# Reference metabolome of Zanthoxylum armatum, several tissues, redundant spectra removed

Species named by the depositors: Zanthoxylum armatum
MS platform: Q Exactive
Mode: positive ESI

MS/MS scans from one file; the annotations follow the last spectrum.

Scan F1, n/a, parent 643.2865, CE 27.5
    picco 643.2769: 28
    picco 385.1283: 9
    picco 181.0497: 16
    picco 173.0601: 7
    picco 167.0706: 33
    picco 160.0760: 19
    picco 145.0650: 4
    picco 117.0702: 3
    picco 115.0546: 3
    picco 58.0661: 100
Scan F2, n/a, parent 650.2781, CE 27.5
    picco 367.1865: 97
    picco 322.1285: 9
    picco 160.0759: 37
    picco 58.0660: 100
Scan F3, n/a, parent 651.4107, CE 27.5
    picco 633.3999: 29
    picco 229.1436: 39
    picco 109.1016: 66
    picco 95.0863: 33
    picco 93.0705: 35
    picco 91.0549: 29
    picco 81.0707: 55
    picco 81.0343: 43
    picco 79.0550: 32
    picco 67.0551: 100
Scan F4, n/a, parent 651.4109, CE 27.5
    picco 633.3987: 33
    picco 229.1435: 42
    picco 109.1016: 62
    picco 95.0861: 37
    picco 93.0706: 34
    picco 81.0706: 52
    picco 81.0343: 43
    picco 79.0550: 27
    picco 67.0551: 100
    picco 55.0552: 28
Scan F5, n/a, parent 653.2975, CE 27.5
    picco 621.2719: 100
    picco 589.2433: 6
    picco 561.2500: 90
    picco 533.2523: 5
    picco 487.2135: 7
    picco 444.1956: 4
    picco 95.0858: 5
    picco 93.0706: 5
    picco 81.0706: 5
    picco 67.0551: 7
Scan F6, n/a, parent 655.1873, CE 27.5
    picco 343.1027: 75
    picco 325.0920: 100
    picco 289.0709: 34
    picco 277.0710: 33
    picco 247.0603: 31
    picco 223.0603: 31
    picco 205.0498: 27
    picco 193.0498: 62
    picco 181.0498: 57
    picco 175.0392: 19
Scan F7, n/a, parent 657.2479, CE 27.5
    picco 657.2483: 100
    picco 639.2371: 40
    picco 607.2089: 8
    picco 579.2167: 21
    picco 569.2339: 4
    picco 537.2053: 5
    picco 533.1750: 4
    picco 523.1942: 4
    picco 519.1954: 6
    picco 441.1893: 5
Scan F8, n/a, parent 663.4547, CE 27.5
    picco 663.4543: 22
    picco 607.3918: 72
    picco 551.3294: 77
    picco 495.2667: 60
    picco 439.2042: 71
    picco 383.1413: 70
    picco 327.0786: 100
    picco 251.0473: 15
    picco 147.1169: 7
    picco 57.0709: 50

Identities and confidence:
F1 (643.2865): No annotation.
F2 (650.2781): Unknown.
F3 (651.4107): Ion formula C36H59O10+; adduct and structure open.
Fragment ions: 67.0551 C5H7+; 79.0550 C6H7+; 81.0343 C5H5O+; 81.0707 C6H9+; 91.0549 C7H7+; 93.0705 C7H9+; 95.0863 C7H11+; 109.1016 C8H13+; 229.1436 C12H21O4+; 633.3999 C36H57O9+ (loss of H2O)
F4 (651.4109): Ion formula C36H59O10+; adduct and structure open.
Fragment ions: 55.0552 C4H7+; 67.0551 C5H7+; 79.0550 C6H7+; 81.0343 C5H5O+; 81.0706 C6H9+; 93.0706 C7H9+; 95.0861 C7H11+; 109.1016 C8H13+; 229.1435 C12H21O4+
F5 (653.2975): Ion C37H41N4O7+, likely [M+H]+ of C37H40N4O7; structure open.
Fragment ions: 67.0551 C5H7+; 81.0706 C6H9+; 93.0706 C7H9+; 95.0858 C7H11+; 561.2500 C34H33N4O4+ (loss of C3H8O3); 621.2719 C36H37N4O6+ (loss of CH4O)
Possible structures for C37H40N4O7 [M+H]+ (probability): 0.14 C=Cc1c2[nH]c(c1C)C=C1N=C(C(=C(O)C(=O)OC)C3=NC(=CC4=NC(=C2)C(C)=C4CC)C(C)=C3C(=O)OC)C(CCC(=O)OC)C1C; 0.08 C=Cc1c(C)c2cc3nc(c4c5nc(cc6[nH]c(cc1[nH]2)c(C)c6CC)C(C)=C5C(=O)OC4(OC)C(=O)OC)C(CCC(=O)OC)C3C; 0.78 other
F6 (655.1873): Ion formula C29H35O17+; adduct and structure open.
Fragment ions: 175.0392 C10H7O3+; 181.0498 C9H9O4+; 193.0498 C10H9O4+; 205.0498 C11H9O4+; 223.0603 C11H11O5+; 247.0603 C13H11O5+; 277.0710 C14H13O6+; 289.0709 C15H13O6+; 325.0920 C15H17O8+; 343.1027 C15H19O9+
F7 (657.2479): Not annotated.
F8 (663.4547): Unknown.
